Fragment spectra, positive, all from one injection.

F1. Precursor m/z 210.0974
83.0493 10 C5H7O+
85.0286 100 C4H5O2+
87.0443 8 C4H7O2+
97.0286 84 C5H5O2+
99.0441 11 C5H7O2+
111.0440 22 C6H7O2+ (CH9NO4 lost)
115.0390 16 C5H7O3+ (C2H9NO3 lost)
127.0392 24 C6H7O3+ (CH9NO3 lost)
129.0548 28 C6H9O3+ (CH7NO3 lost)
139.0390 20 C7H7O3+ (H9NO3 lost)
157.0498 78 C7H9O4+ (2 H2O + NH3 lost)
166.0499 16
175.0604 51 C7H11O5+ (H2O + NH3 lost)
210.0967 15 C7H16NO6+ (precursor)
Annotation: Ion C7H16NO6+, likely [M+NH4]+ of C7H12O6; structure open. Eluted at 39 s.

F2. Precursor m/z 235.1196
82.0532 1
110.0714 17 C5H8N3+
111.0444 2 C6H7O2+
127.0395 1
138.0667 1 C6H8N3O+ (C5H7NO lost)
162.1027 5 C9H12N3+ (C2H3NO2 lost)
166.0614 4 C7H8N3O2+ (C4H7N lost)
173.0818 1 C9H9N4+ (C2H6O2 lost)
191.1183 1
199.0612 1
207.1245 4 C10H15N4O+ (CO lost)
217.1093 2 C11H13N4O+ (H2O lost)
218.1103 2
235.1203 100 C11H15N4O2+ (precursor)
Annotation: The ion is C11H15N4O2+. Class: Carboxylic acids and derivatives. Eluted at 51 s.

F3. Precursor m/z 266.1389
111.0441 2 C6H7O2+
143.0709 1 C7H11O3+
161.0813 1 C7H13O4+
187.0958 1 C9H15O4+ (C5H5N lost)
194.1173 3 C11H16NO2+ (C3H4O2 lost)
206.1183 2 C12H16NO2+ (C2H4O2 lost)
208.0971 2 C11H14NO3+ (C3H6O lost)
217.1077 1
220.1333 2 C13H18NO2+ (CH2O2 lost)
234.1342 1
248.0920 1
248.1290 2 C14H18NO3+ (H2O lost)
249.1254 1
266.1394 100 C14H20NO4+ (precursor)
Annotation: The ion is C14H20NO4+. Eluted at 64 s.

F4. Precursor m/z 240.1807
89.0599 45 C4H9O2+
107.0705 4 C4H11O3+
133.0861 27
150.0910 4
151.0966 5 C6H15O4+ (C4H11NO lost)
177.1127 6 C8H17O4+ (C2H9NO lost)
194.0803 2
195.1230 100 C8H19O5+ (C2H7N lost)
222.0762 7
222.1123 4
222.1481 2
Annotation: Ion C10H26NO5+, likely [M+NH4]+ of C10H22O5; structure open. Class: Organooxygen compounds. Eluted at 105 s.
Chance of each structure for C10H22O5 [M+NH4]+: 3,6,9,12-Tetraoxatetradecan-1-ol, CCOCCOCCOCCOCCO 43%; something else 57%

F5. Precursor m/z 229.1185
84.0446 56 C4H6NO+
116.0707 3 C5H10NO2+
118.0863 49 C5H12NO2+
138.0914 9 C8H12NO+ (C2H5NO3 lost)
155.1180 8 C8H15N2O+ (C2H2O3 lost)
183.1130 100 C9H15N2O2+ (CH2O2 lost)
211.1091 3
229.1185 14 C10H17N2O4+ (precursor)
Annotation: [M+H]+ of C10H16N2O4. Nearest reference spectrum Pyroglutamylvaline, CC(C)C(NC(=O)C1CCC(=O)N1)C(=O)O; the fit is partial, so an isomer is as likely. Belongs to Organic acids and derivatives / Carboxylic acids and derivatives. Eluted at 154 s.

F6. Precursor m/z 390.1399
263.0914 40 C14H15O5+
273.0768 28 C15H13O5+
273.1126 27
291.0868 60 C15H15O6+ (CH9NO4 lost)
291.1225 34
299.1237 26
309.0972 81 C15H17O7+ (CH7NO3 lost)
319.0813 39 C16H15O7+ (H9NO3 lost)
319.1180 42
327.1090 42
337.0918 86 C16H17O8+ (2 H2O + NH3 lost)
337.1286 44
355.1027 100 C16H19O9+ (H2O + NH3 lost)
355.1401 35
Annotation: Ion C16H24NO10+, likely [M+NH4]+ of C16H20O10; structure open. Eluted at 167 s.

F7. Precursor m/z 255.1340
108.0807 3
124.0756 3
135.0798 3
136.0756 9 C8H10NO+
138.0915 3
152.0709 4
154.0863 10 C8H12NO2+
182.0813 100 C9H12NO3+ (C3H7NO lost)
192.1022 3
195.1135 10 C10H15N2O2+ (C2H4O2 lost)
210.1130 3
237.1287 4
238.1071 9 C12H16NO4+ (NH3 lost)
255.1356 25 C12H19N2O4+ (precursor)
Annotation: The ion is C12H19N2O4+. Eluted at 183 s.

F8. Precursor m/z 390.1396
245.0806 28 C14H13O4+
247.0968 27 C14H15O4+
263.0915 36 C14H15O5+
281.1022 29 C14H17O6+
291.0864 49 C15H15O6+ (CH9NO4 lost)
291.1225 40
309.0968 78 C15H17O7+ (CH7NO3 lost)
319.0807 32 C16H15O7+ (H9NO3 lost)
319.1178 34
327.1077 50 C15H19O8+ (CH5NO2 lost)
337.0912 73 C16H17O8+ (2 H2O + NH3 lost)
337.1281 68
355.1022 100 C16H19O9+ (H2O + NH3 lost)
355.1393 39
Annotation: Ion C16H24NO10+, likely [M+NH4]+ of C16H20O10; structure open. Eluted at 192 s.

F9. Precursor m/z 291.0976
160.0754 4 C10H10NO+
187.0868 55 C11H11N2O+
188.0708 9 C11H10NO2+
205.0983 5 C11H13N2O2+ (C3H2O3 lost)
227.0826 4 C13H11N2O2+ (CH2O2 + H2O lost)
245.1287 5
246.1121 3
255.0766 30 C14H11N2O3+ (2 H2O lost)
256.0608 3 C14H10NO4+ (H2O + NH3 lost)
258.0637 13 C13H10N2O4+•
273.0872 47 C14H13N2O4+ (H2O lost)
273.1222 8
274.1077 9
291.0977 100 C14H15N2O5+ (precursor)
Annotation: Ion C14H15N2O5+, likely [M+H]+ of C14H14N2O5; structure open. Eluted at 200 s.

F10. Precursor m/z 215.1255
95.0493 2 C6H7O+
97.0648 2 C6H9O+
99.0442 8 C5H7O2+
109.0649 3 C7H9O+
109.1013 2 C8H13+
123.0805 11 C8H11O+ (CH9NaO3 lost)
137.0599 2
151.0754 2
155.0702 2
169.0754 10
179.1068 3
197.0814 3
197.1177 3
215.1257 100 C9H20NaO4+ (precursor)
Annotation: Ion C9H20NaO4+, likely [M+Na]+ of C9H20O4; structure open. Class: Organooxygen compounds. This ion alone may not settle the call. Eluted at 205 s.

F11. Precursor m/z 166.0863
96.0807 4
105.0700 4
106.0653 23 C7H8N+ (C2H4O2 lost)
108.0448 7 C6H6NO+ (C3H6O lost)
110.0601 5 C6H8NO+ (C3H4O lost)
120.0806 5 C8H10N+ (CH2O2 lost)
122.0600 4
124.0758 100 C7H10NO+ (C2H2O lost)
134.0600 4
138.0545 3
138.0913 4 C8H12NO+ (CO lost)
148.0755 11 C9H10NO+ (H2O lost)
149.0597 4 C9H9O2+ (NH3 lost)
166.0863 73 C9H12NO2+ (precursor)
Annotation: The ion is C9H12NO2+. Eluted at 207 s.

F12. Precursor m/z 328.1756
186.1489 25 C10H20NO2+
229.1222 28 C15H17O2+ (CH9NO4 lost)
247.0961 43 C14H15O4+ (C2H11NO2 lost)
247.1321 30 C15H19O3+ (CH7NO3 lost)
257.1178 20 C16H17O3+ (H9NO3 lost)
265.1049 25
275.0928 36
275.1282 100 C16H19O4+ (2 H2O + NH3 lost)
292.1198 27
293.1033 66
293.1390 75 C16H21O5+ (H2O + NH3 lost)
310.1286 47
311.1143 64
311.1510 91
Annotation: The ion is C16H26NO6+. Eluted at 211 s.

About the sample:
Source given for the study: environmental samples
Instrument: Q Exactive
Material: reef water dissolved organic matter
Setting: coral reef
Study: Moorea2021 Diel PearlJam Recharge
Keywords: Coral reefs, DOM
Repository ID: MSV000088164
